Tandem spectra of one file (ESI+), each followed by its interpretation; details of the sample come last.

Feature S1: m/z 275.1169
above 60% of base peak: m/z 275.1170 [precursor]
25-60%: m/z 187.0860 [C11H11N2O+ loss of C7H4] 115.0541 [C9H7+]
5-25%: m/z 215.0809 169.0756 [C11H9N2+] 142.0650 [C10H8N+] 105.0331 [C7H5O+] 102.0460 [C8H6+•]
below 5%: m/z 217.1504 197.0687 188.0899 170.0771 143.0665 140.0482 132.0882 131.0859 [C10H11+] 130.0630 129.0572 128.0559 117.0684 116.0518 103.0524 91.0536 [C7H7+]
Annotation: C18H15N2O+; most likely C18H14N2O as [M+H]+. No structure assigned. Likely class: Organooxygen compounds. Observed at 544 s.

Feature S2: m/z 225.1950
above 60% of base peak: m/z 225.1956 [precursor]
25-60%: m/z 100.1113 [C6H14N+ (piece *NC1CCCCC1)]
5-25%: m/z 143.1167 83.0852 [C6H11+ (piece *C1CCCCC1)]
below 5%: m/z 101.1163 61.0388 55.0537 [C4H7+]
Annotation: [M+H]+ of C13H24N2O: Dicyclohexylurea, O=C(NC1CCCCC1)NC1CCCCC1. Likely class: Organic carbonic acids and derivatives. Observed at 546 s.
Possible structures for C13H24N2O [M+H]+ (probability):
- Dicyclohexylurea, O=C(NC1CCCCC1)NC1CCCCC1 (99%)
- none of these (1%)

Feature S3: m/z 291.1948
above 60% of base peak: m/z 131.0850 [C10H11+] 105.0698 [C8H9+]
5-25%: m/z 273.1864 255.1751 [C18H23O+ loss of 2 H2O] 195.1160 [C15H15+ loss of C3H12O3] 157.1020 [C12H13+] 145.1011 [C11H13+] 132.0881 132.0469 119.0855 [C9H11+] 116.0614 115.0530 107.0867 99.0792 95.0495 [C6H7O+] 93.0720 91.0546 [C7H7+] 79.0546 [C6H7+]
below 5%: m/z 95.0844
Annotation: Ion formula C18H27O3+; adduct and structure open. Observed at 543 s.

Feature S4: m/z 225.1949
above 60% of base peak: m/z 225.1958 [precursor]
25-60%: m/z 100.1122 [C6H14N+ (piece *NC1CCCCC1)]
5-25%: m/z 143.1182 [C7H15N2O+ (piece *NC(=O)NC1CCCCC1)] 83.0855 [C6H11+ (piece *C1CCCCC1)] 55.0546 [C4H7+]
below 5%: m/z 101.1142 61.0392
Annotation: [M+H]+ of C13H24N2O: Dicyclohexylurea, O=C(NC1CCCCC1)NC1CCCCC1. Likely class: Organic carbonic acids and derivatives. Observed at 546 s.
Possible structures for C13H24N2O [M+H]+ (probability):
- Dicyclohexylurea, O=C(NC1CCCCC1)NC1CCCCC1 (99%)
- none of these (1%)

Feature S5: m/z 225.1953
above 60% of base peak: m/z 225.1953 [precursor]
25-60%: m/z 100.1119 [C6H14N+]
5-25%: m/z 143.1177 [C7H15N2O+ loss of C6H10] 83.0851 [C6H11+] 55.0545 [C4H7+]
below 5%: m/z 101.1164 86.0965 [C5H12N+] 61.0391
Annotation: Ion formula C13H25N2O+; adduct and structure open. Likely class: Organic carbonic acids and derivatives. Observed at 545 s.

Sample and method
Organism: Streptomyces sp. BRA-346
Mass spectrometer: ESI-qQTOF Impact II
Run details: medium: A1 medium; dose: 50 uM; treatment: sodium butyrate
Study: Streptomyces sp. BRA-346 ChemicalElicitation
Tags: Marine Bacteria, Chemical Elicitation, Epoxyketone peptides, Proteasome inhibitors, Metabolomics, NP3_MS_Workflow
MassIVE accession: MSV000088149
